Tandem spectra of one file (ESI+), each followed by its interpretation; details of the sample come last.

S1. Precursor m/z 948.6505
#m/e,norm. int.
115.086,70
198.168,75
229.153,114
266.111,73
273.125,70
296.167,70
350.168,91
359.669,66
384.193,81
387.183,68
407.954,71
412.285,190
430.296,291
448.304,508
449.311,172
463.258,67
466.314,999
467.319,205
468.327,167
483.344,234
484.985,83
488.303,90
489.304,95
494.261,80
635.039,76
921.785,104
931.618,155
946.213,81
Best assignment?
Composition C52H90N3O12+; not identified further. Another ion of the same compound would help confirm this. Estimated probability 0.98. Observed at 5.0 min.

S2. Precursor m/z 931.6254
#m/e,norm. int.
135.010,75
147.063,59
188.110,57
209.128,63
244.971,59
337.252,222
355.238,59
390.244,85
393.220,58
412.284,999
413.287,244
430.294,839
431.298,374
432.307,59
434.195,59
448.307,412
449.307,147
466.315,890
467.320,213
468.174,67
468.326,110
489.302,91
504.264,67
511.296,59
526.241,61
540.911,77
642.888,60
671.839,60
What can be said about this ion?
Composition C52H87N2O12+; not identified further. Likely class: Steroids and steroid derivatives. Estimated probability 1.00. Observed at 5.1 min.

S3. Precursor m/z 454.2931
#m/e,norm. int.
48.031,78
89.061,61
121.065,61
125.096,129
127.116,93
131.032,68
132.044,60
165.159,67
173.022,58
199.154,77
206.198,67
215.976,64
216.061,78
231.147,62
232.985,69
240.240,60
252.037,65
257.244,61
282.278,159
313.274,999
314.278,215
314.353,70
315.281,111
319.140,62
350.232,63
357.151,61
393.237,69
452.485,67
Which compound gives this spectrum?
Main product ions: 350.232 C20H32NO4+, 313.274 C19H37O3+, 282.278 C18H36NO+, 132.044 C8H6NO+, 125.096 C8H13O+, 121.065 C8H9O+. lysophosphatidylethanolamine; LPE 16:0; C21H44NO7P; [M+H]+. Branching and the place of the chain on the backbone are not determined. Observed at 6.7 min.

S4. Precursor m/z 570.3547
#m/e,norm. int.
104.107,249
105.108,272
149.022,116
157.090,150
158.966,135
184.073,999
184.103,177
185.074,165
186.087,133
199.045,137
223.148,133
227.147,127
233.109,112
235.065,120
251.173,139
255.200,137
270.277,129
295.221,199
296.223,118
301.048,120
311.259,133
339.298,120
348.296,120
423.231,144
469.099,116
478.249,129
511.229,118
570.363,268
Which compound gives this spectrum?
Main product ions: 423.231 C23H36O5P+, 104.107 C5H14NO+. Lipid: LPC 22:5 (C30H52NO7P, [M+H]+). Double-bond position and branching are not determined. Observed at 6.9 min.

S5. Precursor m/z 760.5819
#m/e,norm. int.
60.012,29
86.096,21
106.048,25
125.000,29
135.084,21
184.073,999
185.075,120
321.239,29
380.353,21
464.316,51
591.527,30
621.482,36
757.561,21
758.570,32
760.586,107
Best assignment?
Lipid: PC 34:1 (C42H82NO8P, [M+H]+). Sum composition; the individual chains are not resolved. Observed at 7.1 min.

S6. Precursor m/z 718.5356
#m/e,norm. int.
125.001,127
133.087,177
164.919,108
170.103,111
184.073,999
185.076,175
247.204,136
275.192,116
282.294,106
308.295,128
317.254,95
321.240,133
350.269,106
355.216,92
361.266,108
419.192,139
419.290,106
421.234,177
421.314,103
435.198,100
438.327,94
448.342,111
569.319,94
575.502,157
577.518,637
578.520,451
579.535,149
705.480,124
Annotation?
Composition C39H77NO8P+; not identified further. Likely class: Glycerophospholipids. Estimated probability 0.90. Observed at 7.3 min.

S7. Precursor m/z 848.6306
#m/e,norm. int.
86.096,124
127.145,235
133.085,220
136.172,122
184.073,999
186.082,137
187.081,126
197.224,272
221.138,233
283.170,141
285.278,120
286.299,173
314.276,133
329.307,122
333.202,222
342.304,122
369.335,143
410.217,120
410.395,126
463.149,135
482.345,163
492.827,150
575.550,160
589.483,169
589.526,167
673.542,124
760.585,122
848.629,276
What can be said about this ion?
Not annotated. Observed at 8.3 min.

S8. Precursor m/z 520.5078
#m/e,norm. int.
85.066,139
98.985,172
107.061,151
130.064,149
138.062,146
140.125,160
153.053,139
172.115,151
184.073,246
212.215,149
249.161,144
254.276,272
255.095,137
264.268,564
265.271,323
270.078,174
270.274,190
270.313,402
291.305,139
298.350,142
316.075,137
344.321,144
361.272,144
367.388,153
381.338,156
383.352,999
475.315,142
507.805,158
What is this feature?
Fragment formulas: 291.305 C21H39+, 264.268 C18H34N+. Lipid: Cer 18:1;O2/16:0 (C34H67NO3, [M+H-H2O]+). Double-bond positions are not determined. Observed at 8.5 min.

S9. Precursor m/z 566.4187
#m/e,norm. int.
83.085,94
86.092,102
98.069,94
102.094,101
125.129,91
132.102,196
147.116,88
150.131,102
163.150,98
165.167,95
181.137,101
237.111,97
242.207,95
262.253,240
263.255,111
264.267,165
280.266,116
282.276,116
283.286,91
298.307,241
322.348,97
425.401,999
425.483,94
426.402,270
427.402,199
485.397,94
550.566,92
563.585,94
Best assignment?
Main product ions: 425.401 C27H53O3+, 262.253 C18H32N+, 132.102 C6H14NO2+. Level 3: LPE 24:0 | C29H60NO7P | [M+H]+. Branching and the place of the chain on the backbone are not determined. Observed at 9.7 min.

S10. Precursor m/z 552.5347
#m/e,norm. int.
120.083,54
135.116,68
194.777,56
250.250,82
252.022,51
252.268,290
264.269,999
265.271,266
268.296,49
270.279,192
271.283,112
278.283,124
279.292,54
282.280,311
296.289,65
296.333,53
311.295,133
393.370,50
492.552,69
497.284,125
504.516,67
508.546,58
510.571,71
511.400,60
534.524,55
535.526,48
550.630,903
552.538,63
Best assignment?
Fragments are those of a ceramide. Mass fits Cer 18:1;O2/17:0, C35H69NO3, as [M+H]+. Double-bond positions are not determined. Observed at 11.0 min.

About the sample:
Organism listed for the study: Homo sapiens
Acquired on: maXis
Material: fermented food
Food sample: FF13
Project: CF Sputum vs. Food
